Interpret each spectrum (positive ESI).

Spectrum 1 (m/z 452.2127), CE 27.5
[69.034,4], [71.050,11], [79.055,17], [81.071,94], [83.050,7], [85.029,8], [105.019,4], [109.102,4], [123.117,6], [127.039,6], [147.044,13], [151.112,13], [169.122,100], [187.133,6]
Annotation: C19H34NO11+; most likely C19H30O11 as [M+NH4]+. No structure assigned. Estimated probability 0.98.
Peak assignments: 187.133: C10H19O3+; 169.122: C10H17O2+; 151.112: C10H15O+; 147.044: C9H7O2+; 127.039: C6H7O3+; 123.117: C9H15+; 109.102: C8H13+; 105.019: C3H5O4+; 85.029: C4H5O2+; 83.050: C5H7O+; 81.071: C6H9+; 79.055: C6H7+; 71.050: C4H7O+; 69.034: C4H5O+

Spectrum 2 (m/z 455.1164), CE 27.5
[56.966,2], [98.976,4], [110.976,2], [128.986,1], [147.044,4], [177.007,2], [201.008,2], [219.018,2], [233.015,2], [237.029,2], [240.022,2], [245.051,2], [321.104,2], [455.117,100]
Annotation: Not annotated.

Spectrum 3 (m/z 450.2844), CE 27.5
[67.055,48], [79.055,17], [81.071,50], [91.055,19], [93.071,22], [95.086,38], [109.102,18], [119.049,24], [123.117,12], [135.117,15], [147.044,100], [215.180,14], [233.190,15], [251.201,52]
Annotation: C25H40NO6+; most likely C25H36O6 as [M+NH4]+. No structure assigned. Estimated probability 0.97.
Peak assignments: 251.201: C16H27O2+ (C9H13NO4 lost); 233.190: C16H25O+; 215.180: C16H23+; 147.044: C9H7O2+; 135.117: C10H15+; 123.117: C9H15+; 119.049: C8H7O+; 109.102: C8H13+; 95.086: C7H11+; 93.071: C7H9+; 91.055: C7H7+; 81.071: C6H9+; 79.055: C6H7+; 67.055: C5H7+

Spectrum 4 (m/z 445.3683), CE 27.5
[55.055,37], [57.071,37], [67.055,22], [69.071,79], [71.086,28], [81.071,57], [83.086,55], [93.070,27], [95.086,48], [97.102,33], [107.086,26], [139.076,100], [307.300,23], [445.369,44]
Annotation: Ion formula C29H49O3+; adduct and structure open. Estimated probability 0.98.
Peak assignments: 445.369: precursor; 307.300: C21H39O+ (C8H10O2 lost); 139.076: C8H11O2+; 107.086: C8H11+; 97.102: C7H13+; 95.086: C7H11+; 93.070: C7H9+; 83.086: C6H11+; 81.071: C6H9+; 71.086: C5H11+; 69.071: C5H9+; 67.055: C5H7+; 57.071: C4H9+; 55.055: C4H7+
Structure candidates for C29H48O3 [M+H]+, most likely first: Cc1c(C)c2c(c(C=O)c1O)CCC(C)(CCCC(C)CCCC(C)CCCC(C)C)O2, p=0.08; CC(=CCC1=C(C)C(=O)C2(C)OC2(C)C1=O)CCCC(C)CCCC(C)CCCC(C)C, p=0.04; other, p=0.88

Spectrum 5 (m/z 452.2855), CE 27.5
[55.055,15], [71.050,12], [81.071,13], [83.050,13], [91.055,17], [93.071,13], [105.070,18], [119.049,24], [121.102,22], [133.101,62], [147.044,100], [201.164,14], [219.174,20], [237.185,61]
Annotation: C21H42NO9+; most likely C21H38O9 as [M+NH4]+. No structure assigned. Likely class: Prenol lipids. Estimated probability 0.95.
Peak assignments: 237.185: C15H25O2+; 219.174: C15H23O+; 201.164: C15H21+; 147.044: C9H7O2+; 133.101: C10H13+; 121.102: C9H13+; 119.049: C8H7O+; 105.070: C8H9+; 93.071: C7H9+; 91.055: C7H7+; 83.050: C5H7O+; 81.071: C6H9+; 71.050: C4H7O+; 55.055: C4H7+

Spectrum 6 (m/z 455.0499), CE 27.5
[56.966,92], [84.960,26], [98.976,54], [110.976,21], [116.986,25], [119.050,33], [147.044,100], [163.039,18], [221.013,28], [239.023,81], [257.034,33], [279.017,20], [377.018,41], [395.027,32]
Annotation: Unknown.

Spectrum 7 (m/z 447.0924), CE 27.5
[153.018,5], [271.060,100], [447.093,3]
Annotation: C21H19O11+; most likely C21H18O11 as [M+H]+. No structure assigned. Estimated probability 0.99.
Peak assignments: 447.093: precursor; 271.060: C15H11O5+ (C6H8O6 lost); 153.018: C7H5O4+
Structure candidates for C21H18O11 [M+H]+, most likely first: O=C(O)C1OC(Oc2cc(O)c3c(=O)c(-c4ccc(O)cc4)coc3c2)C(O)C(O)C1O, p=0.16; other, p=0.84

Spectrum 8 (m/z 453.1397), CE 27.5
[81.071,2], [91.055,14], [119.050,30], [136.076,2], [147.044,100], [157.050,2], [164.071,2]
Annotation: Ion formula C21H25O11+; adduct and structure open. Estimated probability 0.98.
Peak assignments: 147.044: C9H7O2+; 119.050: C8H7O+; 91.055: C7H7+

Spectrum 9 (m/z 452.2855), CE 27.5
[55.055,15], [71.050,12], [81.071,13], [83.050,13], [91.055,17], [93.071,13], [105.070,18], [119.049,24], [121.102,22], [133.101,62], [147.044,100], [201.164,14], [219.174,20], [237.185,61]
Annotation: C21H42NO9+; most likely C21H38O9 as [M+NH4]+. No structure assigned. Likely class: Prenol lipids. Estimated probability 0.95.
Peak assignments: 237.185: C15H25O2+; 219.174: C15H23O+; 201.164: C15H21+; 147.044: C9H7O2+; 133.101: C10H13+; 121.102: C9H13+; 119.049: C8H7O+; 105.070: C8H9+; 93.071: C7H9+; 91.055: C7H7+; 83.050: C5H7O+; 81.071: C6H9+; 71.050: C4H7O+; 55.055: C4H7+

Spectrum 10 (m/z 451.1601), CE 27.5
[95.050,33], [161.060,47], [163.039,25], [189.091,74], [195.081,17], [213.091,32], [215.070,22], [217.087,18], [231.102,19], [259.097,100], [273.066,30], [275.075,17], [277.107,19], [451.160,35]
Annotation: Ion formula C22H27O10+; adduct and structure open. Estimated probability 0.99.
Peak assignments: 451.160: precursor; 277.107: C15H17O5+ (C7H10O5 lost); 259.097: C15H15O4+ (C7H12O6 lost); 231.102: C14H15O3+; 217.087: C13H13O3+; 215.070: C13H11O3+; 213.091: C14H13O2+; 195.081: C14H11O+; 189.091: C12H13O2+; 163.039: C9H7O3+; 161.060: C10H9O2+; 95.050: C6H7O+

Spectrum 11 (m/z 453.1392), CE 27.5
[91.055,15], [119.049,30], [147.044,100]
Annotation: Ion formula C21H25O11+; adduct and structure open. Estimated probability 0.98.
Peak assignments: 147.044: C9H7O2+; 119.049: C8H7O+; 91.055: C7H7+

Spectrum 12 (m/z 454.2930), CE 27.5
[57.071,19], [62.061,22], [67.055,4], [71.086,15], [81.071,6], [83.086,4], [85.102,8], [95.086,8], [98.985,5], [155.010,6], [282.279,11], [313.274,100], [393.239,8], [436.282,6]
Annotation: Lipid: LPE 16:0 (C21H44NO7P, [M+H]+).
Peak assignments: 436.282: C21H43NO6P+ (H2O lost); 313.274: C19H37O3+ (C2H8NO4P lost); 282.279: C18H36NO+ (C3H9O6P lost); 155.010: C3H8O5P+; 98.985: H4O4P+; 95.086: C7H11+; 85.102: C6H13+; 83.086: C6H11+; 81.071: C6H9+; 71.086: C5H11+; 62.061: C2H8NO+; 57.071: C4H9+

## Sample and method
Species named by the depositors: Biancaea decapetala
Acquired on: Q Exactive
Data set: Reference metabolome of Biancaea decapetala, several tissues, redundant spectra removed
